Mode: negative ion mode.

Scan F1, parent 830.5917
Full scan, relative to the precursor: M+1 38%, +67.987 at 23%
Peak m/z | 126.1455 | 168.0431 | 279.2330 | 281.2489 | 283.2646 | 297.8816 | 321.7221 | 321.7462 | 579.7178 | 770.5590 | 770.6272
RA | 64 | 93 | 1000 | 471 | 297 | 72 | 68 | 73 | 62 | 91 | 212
Main product ions: 283.2646 C18H35O2-, 281.2489 C18H33O2-, 279.2330 C18H31O2-. Ion C45H85NO10P-, likely [M+HCOO]- of C44H84NO8P; structure open. Class: Glycerophospholipids. (p = 0.96). Elutes at 833 s. CE 30.

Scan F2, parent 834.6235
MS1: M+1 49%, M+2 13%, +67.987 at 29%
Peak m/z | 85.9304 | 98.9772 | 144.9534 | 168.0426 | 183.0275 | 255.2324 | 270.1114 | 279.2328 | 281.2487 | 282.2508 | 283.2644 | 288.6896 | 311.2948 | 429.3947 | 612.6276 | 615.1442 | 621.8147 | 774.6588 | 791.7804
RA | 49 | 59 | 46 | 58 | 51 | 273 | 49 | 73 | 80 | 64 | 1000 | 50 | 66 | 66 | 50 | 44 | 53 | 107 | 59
Fragment formulas: 283.2644 C18H35O2-, 255.2324 C16H31O2-. The ion is C45H89NO10P-. (p = 0.98). Elutes at 830 s. CE 30.

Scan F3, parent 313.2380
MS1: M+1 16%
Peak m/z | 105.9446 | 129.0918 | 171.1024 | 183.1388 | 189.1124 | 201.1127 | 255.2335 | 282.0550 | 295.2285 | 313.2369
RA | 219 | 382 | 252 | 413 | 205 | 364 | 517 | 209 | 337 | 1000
Assigned ions: 255.2335 C16H31O2-, 183.1388 C11H19O2-, 129.0918 C7H13O2-. The ion is C18H33O4-. Class: Fatty Acyls. Possibly formed in the source. (p = 1.00). Elutes at 841 s. CE 30.

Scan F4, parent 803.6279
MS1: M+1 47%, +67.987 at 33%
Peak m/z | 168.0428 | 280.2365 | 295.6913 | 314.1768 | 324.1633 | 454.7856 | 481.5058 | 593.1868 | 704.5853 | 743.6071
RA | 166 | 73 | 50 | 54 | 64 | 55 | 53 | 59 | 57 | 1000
Lipid: SM 38:1;O2 (C43H87N2O6P, [M+HCOO]-). Elutes at 827 s. CE 30.

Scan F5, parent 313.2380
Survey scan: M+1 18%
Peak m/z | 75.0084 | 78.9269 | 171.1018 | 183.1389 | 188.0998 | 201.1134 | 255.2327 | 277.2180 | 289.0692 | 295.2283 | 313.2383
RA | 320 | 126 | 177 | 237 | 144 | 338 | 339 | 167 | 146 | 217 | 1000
The ion is C18H33O4-. Class: Fatty Acyls. Possibly formed in the source. (p = 1.00). Elutes at 829 s. CE 30.

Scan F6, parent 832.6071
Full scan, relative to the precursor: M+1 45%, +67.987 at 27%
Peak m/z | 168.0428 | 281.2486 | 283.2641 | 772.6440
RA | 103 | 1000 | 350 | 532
Lipid PC 36:1 (C44H86NO8P, [M+HCOO]-); chains and positions are not fixed. (p = 0.96). Elutes at 821 s. CE 30.

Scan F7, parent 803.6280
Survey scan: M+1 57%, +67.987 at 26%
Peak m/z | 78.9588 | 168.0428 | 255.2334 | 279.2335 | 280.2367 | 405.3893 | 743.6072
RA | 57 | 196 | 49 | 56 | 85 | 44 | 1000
Fragment formulas: 743.6072 C42H84N2O6P-, 168.0428 C4H11NO4P-. Fragments are those of a sphingomyelin. Mass fits SM 38:1;O2, C43H87N2O6P, as [M+HCOO]-. Elutes at 820 s. CE 30.

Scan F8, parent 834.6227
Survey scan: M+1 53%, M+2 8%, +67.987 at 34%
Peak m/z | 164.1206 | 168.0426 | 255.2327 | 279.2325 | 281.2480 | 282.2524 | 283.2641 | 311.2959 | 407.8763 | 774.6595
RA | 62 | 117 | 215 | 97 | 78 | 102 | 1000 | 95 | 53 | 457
The ion is C45H89NO10P-. Class: Glycerophospholipids. (p = 0.98). Elutes at 836 s. CE 30.

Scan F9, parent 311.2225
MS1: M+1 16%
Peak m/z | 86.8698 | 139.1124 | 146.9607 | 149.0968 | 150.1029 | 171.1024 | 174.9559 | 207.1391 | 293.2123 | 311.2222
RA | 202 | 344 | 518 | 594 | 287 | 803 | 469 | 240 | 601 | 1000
The ion is C18H31O4-. (p = 1.00). Elutes at 822 s. CE 30.

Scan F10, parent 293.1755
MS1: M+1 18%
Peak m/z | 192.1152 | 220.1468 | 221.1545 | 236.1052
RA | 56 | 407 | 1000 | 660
Level 4: C17H25O4-. Elutes at 824 s. CE 30.

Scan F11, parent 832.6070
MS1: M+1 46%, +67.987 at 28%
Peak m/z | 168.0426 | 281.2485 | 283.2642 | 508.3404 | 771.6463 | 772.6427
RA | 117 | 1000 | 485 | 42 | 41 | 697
Lipid PC 36:1 (C44H86NO8P, [M+HCOO]-); chains and positions are not fixed. (p = 0.95). Elutes at 830 s. CE 30.

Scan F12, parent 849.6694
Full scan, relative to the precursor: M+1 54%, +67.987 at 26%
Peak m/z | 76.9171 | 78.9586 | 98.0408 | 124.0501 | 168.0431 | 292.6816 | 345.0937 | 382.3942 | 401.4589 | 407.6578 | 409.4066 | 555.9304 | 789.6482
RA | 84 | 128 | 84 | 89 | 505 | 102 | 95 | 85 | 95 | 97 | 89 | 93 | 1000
Lipid SM 40:0;O3 (C45H93N2O7P, [M+HCOO]-); chains and positions are not fixed. (p = 0.94). Elutes at 818 s. CE 30.

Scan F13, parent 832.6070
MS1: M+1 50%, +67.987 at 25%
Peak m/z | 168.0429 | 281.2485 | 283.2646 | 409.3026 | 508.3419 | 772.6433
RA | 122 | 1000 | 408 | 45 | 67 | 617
Fragments: 283.2646 C18H35O2-, 281.2485 C18H33O2-, 168.0429 C4H11NO4P-. Lipid PC 36:1 (C44H86NO8P, [M+HCOO]-); chains and positions are not fixed. (p = 0.94). Elutes at 836 s. CE 30.

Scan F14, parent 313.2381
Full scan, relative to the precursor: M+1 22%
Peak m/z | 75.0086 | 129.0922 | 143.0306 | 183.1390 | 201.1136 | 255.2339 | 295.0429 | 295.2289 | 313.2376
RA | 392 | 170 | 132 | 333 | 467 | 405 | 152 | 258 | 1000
Assigned ions: 255.2339 C16H31O2-, 201.1136 C10H17O4-. The ion is C18H33O4-. Class: Fatty Acyls. (p = 1.00). Elutes at 822 s. CE 30.

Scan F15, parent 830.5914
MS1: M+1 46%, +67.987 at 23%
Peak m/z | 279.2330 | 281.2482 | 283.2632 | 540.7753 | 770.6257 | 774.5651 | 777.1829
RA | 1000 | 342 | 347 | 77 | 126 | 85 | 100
The ion is C45H85NO10P-. Class: Glycerophospholipids. (p = 0.98). Elutes at 840 s. CE 30.

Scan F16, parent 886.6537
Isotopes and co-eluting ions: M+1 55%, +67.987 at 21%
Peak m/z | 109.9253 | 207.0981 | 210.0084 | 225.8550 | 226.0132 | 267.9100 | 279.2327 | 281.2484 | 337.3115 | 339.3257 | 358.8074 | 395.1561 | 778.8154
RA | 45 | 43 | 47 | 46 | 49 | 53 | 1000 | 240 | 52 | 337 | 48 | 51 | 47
Ion C49H93NO10P-, likely [M+HCOO]- of C48H92NO8P; structure open. Class: Glycerophospholipids. (p = 0.91). Elutes at 833 s. CE 30.

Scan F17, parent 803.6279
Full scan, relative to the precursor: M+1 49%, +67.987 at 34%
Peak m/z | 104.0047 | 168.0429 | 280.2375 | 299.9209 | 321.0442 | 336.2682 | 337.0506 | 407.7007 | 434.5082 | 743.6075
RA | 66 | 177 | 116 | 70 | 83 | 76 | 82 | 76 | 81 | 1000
[M+HCOO]- of SM 38:1;O2, C43H87N2O6P (rule-based lipid annotation). Elutes at 833 s. CE 30.

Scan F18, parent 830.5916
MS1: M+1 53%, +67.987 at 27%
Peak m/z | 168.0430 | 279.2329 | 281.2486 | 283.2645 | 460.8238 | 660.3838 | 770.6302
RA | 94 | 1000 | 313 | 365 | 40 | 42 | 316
Ion C45H85NO10P-, likely [M+HCOO]- of C44H84NO8P; structure open. Class: Glycerophospholipids. (p = 0.98). Elutes at 820 s. CE 30.

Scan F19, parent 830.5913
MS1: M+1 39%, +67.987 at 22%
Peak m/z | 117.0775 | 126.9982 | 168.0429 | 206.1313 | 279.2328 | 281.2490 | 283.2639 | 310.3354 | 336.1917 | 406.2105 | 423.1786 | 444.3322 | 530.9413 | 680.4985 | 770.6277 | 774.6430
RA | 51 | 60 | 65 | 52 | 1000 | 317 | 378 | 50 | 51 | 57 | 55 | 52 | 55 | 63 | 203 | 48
Ion C45H85NO10P-, likely [M+HCOO]- of C44H84NO8P; structure open. Class: Glycerophospholipids. (p = 0.95). Elutes at 827 s. CE 30.

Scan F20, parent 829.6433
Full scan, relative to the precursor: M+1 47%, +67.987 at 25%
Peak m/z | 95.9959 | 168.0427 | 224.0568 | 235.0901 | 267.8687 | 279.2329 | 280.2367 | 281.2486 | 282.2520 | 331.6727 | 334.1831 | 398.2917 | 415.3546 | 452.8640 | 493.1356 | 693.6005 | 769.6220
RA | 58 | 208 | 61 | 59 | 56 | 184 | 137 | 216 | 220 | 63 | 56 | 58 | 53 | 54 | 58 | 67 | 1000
SM 40:2;O2, C45H89N2O6P, [M+HCOO]-; sphingomyelin by its class-specific fragments. Elutes at 820 s. CE 30.

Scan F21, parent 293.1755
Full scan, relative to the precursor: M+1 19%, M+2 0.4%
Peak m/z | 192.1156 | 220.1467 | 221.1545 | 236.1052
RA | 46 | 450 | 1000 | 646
Formula only (level 4): ion C17H25O4-; adduct uncertain. Elutes at 817 s. CE 30.

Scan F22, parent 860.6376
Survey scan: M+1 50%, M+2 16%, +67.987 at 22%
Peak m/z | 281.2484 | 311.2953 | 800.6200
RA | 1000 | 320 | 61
Level 3: PC 18:1_20:0 | C46H90NO8P | [M+HCOO]-. Double-bond positions are not determined. Elutes at 839 s. CE 30.

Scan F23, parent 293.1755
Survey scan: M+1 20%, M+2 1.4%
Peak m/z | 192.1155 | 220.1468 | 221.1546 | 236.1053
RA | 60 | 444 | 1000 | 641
Precursor ion composition C17H25O4-; no structure assigned. Elutes at 831 s. CE 30.

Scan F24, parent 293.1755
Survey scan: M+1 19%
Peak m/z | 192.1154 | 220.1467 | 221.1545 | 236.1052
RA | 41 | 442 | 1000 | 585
The ion is C17H25O4-. (p = 1.00). Elutes at 838 s. CE 30.

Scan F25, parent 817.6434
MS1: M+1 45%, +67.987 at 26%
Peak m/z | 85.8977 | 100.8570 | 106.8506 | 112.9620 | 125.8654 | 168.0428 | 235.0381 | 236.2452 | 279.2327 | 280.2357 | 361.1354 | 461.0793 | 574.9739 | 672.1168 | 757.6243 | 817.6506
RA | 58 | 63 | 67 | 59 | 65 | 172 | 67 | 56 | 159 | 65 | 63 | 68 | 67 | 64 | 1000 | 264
Fragments: 757.6243 C43H86N2O6P-, 279.2327 C18H31O2-, 235.0381 C8H12O6P-, 168.0428 C4H11NO4P-. Fragments are those of a sphingomyelin. Mass fits SM 39:1;O2, C44H89N2O6P, as [M+HCOO]-. Only the total of carbons and double bonds is known. Elutes at 816 s. CE 30.

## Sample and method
Sample origin: Helicoverpa armigera
Instrument: Thermo Fusion Tribrid Orbitrap
Medium: artificial diet
Material: whole larvae
Time: early response (0.5-6 h)
Treatment: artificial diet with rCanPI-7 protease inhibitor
Method: negative mode
Sample metadata: chromatography: Reversed phase; ACQUITY UPLC HSS T3 (100 x 2.1mm,1.8um)
Study: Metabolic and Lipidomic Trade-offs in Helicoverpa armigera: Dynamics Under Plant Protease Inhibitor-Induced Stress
